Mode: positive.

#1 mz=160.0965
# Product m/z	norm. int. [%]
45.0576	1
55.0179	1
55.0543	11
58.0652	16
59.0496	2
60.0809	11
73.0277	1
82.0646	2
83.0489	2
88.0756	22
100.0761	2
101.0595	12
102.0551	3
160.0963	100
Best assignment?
The ion is C7H14NO3+. It comes off at 45 s.
Peaks: m/z 160.0963 precursor | m/z 102.0551 C4H8NO2+ (loss of C3H6O) | m/z 101.0595 C5H9O2+ (loss of C2H5NO) | m/z 100.0761 C5H10NO+ (loss of C2H4O2) | m/z 88.0756 C4H10NO+ (loss of C3H4O2) | m/z 83.0489 C5H7O+ (loss of C2H7NO2) | m/z 82.0646 C5H8N+ (loss of C2H6O3) | m/z 73.0277 C3H5O2+ (loss of C4H9NO) | m/z 60.0809 C3H10N+ (loss of C4H4O3) | m/z 59.0496 C3H7O+ (loss of C4H7NO2) | m/z 58.0652 C3H8N+ (loss of C4H6O3) | m/z 55.0543 C4H7+ (loss of C3H7NO3) | m/z 55.0179 C3H3O+ (loss of C4H11NO2)

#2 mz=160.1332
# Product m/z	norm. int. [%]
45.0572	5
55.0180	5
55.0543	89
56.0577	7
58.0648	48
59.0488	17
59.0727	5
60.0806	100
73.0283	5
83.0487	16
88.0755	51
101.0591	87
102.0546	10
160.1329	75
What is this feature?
The ion is C8H18NO2+. It comes off at 46 s.
Peaks: m/z 160.1329 precursor | m/z 102.0546 C4H8NO2+ (loss of C4H10) | m/z 101.0591 C5H9O2+ (loss of C3H9N) | m/z 88.0755 C4H10NO+ (loss of C4H8O) | m/z 83.0487 C5H7O+ (loss of C3H11NO) | m/z 73.0283 C3H5O2+ (loss of C5H13N) | m/z 60.0806 C3H10N+ (loss of C5H8O2) | m/z 59.0488 C3H7O+ (loss of C5H11NO) | m/z 58.0648 C3H8N+ (loss of C5H10O2) | m/z 55.0543 C4H7+ (loss of C4H11NO2) | m/z 55.0180 C3H3O+ (loss of C5H15NO)

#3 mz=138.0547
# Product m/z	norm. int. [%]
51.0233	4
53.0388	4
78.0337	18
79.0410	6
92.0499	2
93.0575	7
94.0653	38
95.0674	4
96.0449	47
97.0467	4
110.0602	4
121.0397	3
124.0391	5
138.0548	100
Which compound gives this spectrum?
[M+H]+ of C7H7NO2. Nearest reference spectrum Homarine, C[n+]1ccccc1C(=O)[O-]; the fit is partial, so an isomer is as likely. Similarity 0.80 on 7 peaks. It comes off at 47 s.
Peaks: m/z 138.0548 precursor | m/z 124.0391 C6H6NO2+ (loss of CH2) | m/z 110.0602 C6H8NO+ (loss of CO) | m/z 96.0449 C5H6NO+ (loss of C2H2O) | m/z 94.0653 C6H8N+ (loss of CO2) | m/z 93.0575 C6H7N+• | m/z 78.0337 C5H4N+ (loss of C2H4O2) | m/z 53.0388 C4H5+ (loss of C3H3NO2)

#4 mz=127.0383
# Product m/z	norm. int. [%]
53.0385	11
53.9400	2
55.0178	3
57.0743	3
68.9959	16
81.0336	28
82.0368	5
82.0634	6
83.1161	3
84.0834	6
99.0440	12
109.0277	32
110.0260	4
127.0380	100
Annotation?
The ion is C6H7O3+. It comes off at 54 s.
Peaks: m/z 127.0380 precursor | m/z 109.0277 C6H5O2+ (loss of H2O) | m/z 99.0440 C5H7O2+ (loss of CO) | m/z 81.0336 C5H5O+ (loss of CH2O2) | m/z 55.0178 C3H3O+ (loss of C3H4O2) | m/z 53.0385 C4H5+ (loss of C2H2O3)

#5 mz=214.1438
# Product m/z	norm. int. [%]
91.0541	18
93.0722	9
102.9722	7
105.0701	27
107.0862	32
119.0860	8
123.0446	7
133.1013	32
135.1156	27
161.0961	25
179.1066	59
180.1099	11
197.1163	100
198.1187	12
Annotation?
Ion C11H20NO3+, likely [M+NH4]+ of C11H16O3; structure open. It comes off at 363 s.
Peaks: m/z 197.1163 C11H17O3+ (loss of NH3) | m/z 179.1066 C11H15O2+ (loss of H2O + NH3) | m/z 161.0961 C11H13O+ (loss of 2 H2O + NH3) | m/z 133.1013 C10H13+ (loss of CH7NO3) | m/z 119.0860 C9H11+ (loss of C2H9NO3) | m/z 107.0862 C8H11+ (loss of C3H9NO3) | m/z 105.0701 C8H9+ (loss of C3H11NO3) | m/z 91.0541 C7H7+ (loss of C4H13NO3)
Ranked candidates for C11H16O3 [M+NH4]+: 0.47 Loliolide, CC1(C)CC(O)CC2(C)OC(=O)C=C12 | 0.12 8-hydroxy-5,5-dimethyl-4-oxatricyclo[5.2.1.02,6]decan-3-one, CC1(C)OC(=O)C2C3CC(O)C(C3)C21 | 0.41 other

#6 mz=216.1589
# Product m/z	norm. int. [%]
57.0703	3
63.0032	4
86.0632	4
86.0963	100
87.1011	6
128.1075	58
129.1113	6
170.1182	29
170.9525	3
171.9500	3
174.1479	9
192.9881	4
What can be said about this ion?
Best structure, with high confidence: Ethyl 3-(N-butylacetamido)propionate, CCCCN(CCC(=O)OCC)C(C)=O (C11H21NO3, [M+H]+). Likely class: Carboxylic acids and derivatives. It comes off at 456 s.
Peaks: m/z 174.1479 C9H20NO2+ (loss of C2H2O) | m/z 170.1182 C9H16NO2+ (loss of C2H6O) | m/z 128.1075 C7H14NO+ (piece *CN(CCCC)C(C)=O) | m/z 86.0963 C5H12N+ (loss of C6H10O3)
Ranked candidates for C11H21NO3 [M+H]+: 0.91 Ethyl 3-(N-butylacetamido)propionate, CCCCN(CCC(=O)OCC)C(C)=O | 0.09 other

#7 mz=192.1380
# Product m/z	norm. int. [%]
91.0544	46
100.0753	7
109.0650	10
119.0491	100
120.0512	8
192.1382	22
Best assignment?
The ion is C12H18NO+. Likely class: Benzene and substituted derivatives. It comes off at 481 s.
Peaks: m/z 192.1382 precursor | m/z 119.0491 C8H7O+ (loss of C4H11N) | m/z 109.0650 C7H9O+ (loss of C5H9N) | m/z 100.0753 C5H10NO+ (loss of C7H8) | m/z 91.0544 C7H7+ (loss of C5H11NO)

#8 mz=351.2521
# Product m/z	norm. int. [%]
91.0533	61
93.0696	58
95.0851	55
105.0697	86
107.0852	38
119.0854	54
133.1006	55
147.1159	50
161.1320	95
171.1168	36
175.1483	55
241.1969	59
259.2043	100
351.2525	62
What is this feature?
The ion is C21H35O4+. It comes off at 547 s.
Peaks: m/z 351.2525 precursor | m/z 259.2043 C18H27O+ (loss of C3H8O3) | m/z 175.1483 C13H19+ (loss of C8H16O4) | m/z 171.1168 C13H15+ (loss of C8H20O4) | m/z 161.1320 C12H17+ (loss of C9H18O4) | m/z 147.1159 C11H15+ | m/z 133.1006 C10H13+ | m/z 119.0854 C9H11+ | m/z 107.0852 C8H11+ | m/z 105.0697 C8H9+ | m/z 95.0851 C7H11+ | m/z 93.0696 C7H9+ | m/z 91.0533 C7H7+

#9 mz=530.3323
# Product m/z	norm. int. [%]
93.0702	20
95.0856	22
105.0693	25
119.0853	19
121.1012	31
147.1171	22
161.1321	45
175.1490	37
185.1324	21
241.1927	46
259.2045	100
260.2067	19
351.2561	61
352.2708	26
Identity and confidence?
The ion is C27H48NO9+. It comes off at 549 s.
Peaks: m/z 352.2708 C17H38NO6+ (loss of C10H10O3) | m/z 351.2561 C24H33NO+• | m/z 259.2045 C18H27O+ | m/z 185.1324 C14H17+ | m/z 175.1490 C13H19+ | m/z 161.1321 C12H17+ | m/z 147.1171 C11H15+ | m/z 121.1012 C9H13+ | m/z 119.0853 C9H11+ | m/z 105.0693 C8H9+ | m/z 95.0856 C7H11+ | m/z 93.0702 C7H9+

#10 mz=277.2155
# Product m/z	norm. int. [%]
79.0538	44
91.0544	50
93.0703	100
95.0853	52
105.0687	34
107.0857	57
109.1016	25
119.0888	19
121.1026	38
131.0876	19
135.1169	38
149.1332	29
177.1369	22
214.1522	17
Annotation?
The ion is C18H29O2+. It comes off at 554 s.
Peaks: m/z 149.1332 C11H17+ (loss of C7H12O2) | m/z 135.1169 C10H15+ (loss of C8H14O2) | m/z 109.1016 C8H13+ (loss of C10H16O2) | m/z 107.0857 C8H11+ (loss of C10H18O2) | m/z 95.0853 C7H11+ (loss of C11H18O2) | m/z 93.0703 C7H9+ (loss of C11H20O2) | m/z 91.0544 C7H7+ (loss of C11H22O2) | m/z 79.0538 C6H7+ (loss of C12H22O2)

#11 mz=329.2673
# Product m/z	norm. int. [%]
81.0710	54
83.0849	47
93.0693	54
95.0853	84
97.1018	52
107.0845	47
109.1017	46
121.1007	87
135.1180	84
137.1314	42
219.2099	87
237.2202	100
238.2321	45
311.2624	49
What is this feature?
Ion C19H37O4+, likely [M+H]+ of C19H36O4; structure open. Likely class: Glycerolipids. It comes off at 562 s.
Peaks: m/z 237.2202 C16H29O+ (loss of C3H8O3) | m/z 219.2099 C16H27+ (loss of C3H10O4) | m/z 121.1007 C9H13+ | m/z 109.1017 C8H13+ | m/z 107.0845 C8H11+ | m/z 97.1018 C7H13+ | m/z 95.0853 C7H11+ | m/z 93.0693 C7H9+ | m/z 83.0849 C6H11+

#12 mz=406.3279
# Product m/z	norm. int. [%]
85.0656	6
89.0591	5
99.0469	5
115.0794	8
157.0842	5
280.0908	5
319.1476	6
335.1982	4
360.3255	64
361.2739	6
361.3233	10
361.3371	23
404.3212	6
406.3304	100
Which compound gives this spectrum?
The ion is C23H45NNaO3+. This ion alone may not settle the call. It comes off at 695 s.
Peaks: m/z 406.3304 precursor | m/z 360.3255 C22H43NNaO+ (loss of CH2O2) | m/z 157.0842 C6H14NaO3+ | m/z 85.0656 C5H9O+

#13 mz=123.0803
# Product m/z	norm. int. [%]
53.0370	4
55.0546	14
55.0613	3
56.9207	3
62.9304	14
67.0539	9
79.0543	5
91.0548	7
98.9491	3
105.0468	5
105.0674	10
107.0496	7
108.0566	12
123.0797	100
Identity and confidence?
Ion C8H11O+, likely [M+H]+ of C8H10O; structure open. It comes off at 909 s.
Peaks: m/z 123.0797 precursor | m/z 108.0566 C7H8O+• | m/z 107.0496 C7H7O+ (loss of CH4) | m/z 91.0548 C7H7+ (loss of CH4O) | m/z 79.0543 C6H7+ (loss of C2H4O) | m/z 67.0539 C5H7+ (loss of C3H4O) | m/z 55.0546 C4H7+ (loss of C4H4O)
Ranked candidates for C8H10O [M+H]+: 0.22 2,6-Xylenol, Cc1cccc(C)c1O | 0.11 2,3-dimethylphenol, Cc1cccc(O)c1C | 0.06 2,4-dimethylphenol, Cc1ccc(O)c(C)c1 | 0.06 2,5-dimethylphenol, Cc1ccc(C)c(O)c1 | 0.06 3,4-Xylenol, Cc1ccc(O)cc1C | 0.49 other

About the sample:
Organism or sample type: Dictyotales
MS platform: UHPLC-ESI-MS qTof
Preparation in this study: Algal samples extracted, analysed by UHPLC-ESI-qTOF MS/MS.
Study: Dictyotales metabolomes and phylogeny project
